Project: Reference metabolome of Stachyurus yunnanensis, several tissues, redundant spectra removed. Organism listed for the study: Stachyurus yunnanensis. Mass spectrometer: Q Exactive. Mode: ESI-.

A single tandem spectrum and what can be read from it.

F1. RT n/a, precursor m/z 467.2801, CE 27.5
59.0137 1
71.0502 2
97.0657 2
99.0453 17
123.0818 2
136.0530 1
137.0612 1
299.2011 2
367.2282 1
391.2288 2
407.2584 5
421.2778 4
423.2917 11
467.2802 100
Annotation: The ion is C29H39O5-.
Peak formulas, by exact mass: 59.0137: C2H3O2- | 71.0502: C4H7O- | 97.0657: C6H9O- | 99.0453: C5H7O2- | 123.0818: C8H11O- | 137.0612: C8H9O2- | 299.2011: C20H27O2- | 367.2282: C24H31O3- | 391.2288: C26H31O3- | 407.2584: C27H35O3- | 423.2917: C28H39O3- | 467.2802: C29H39O5- (precursor)
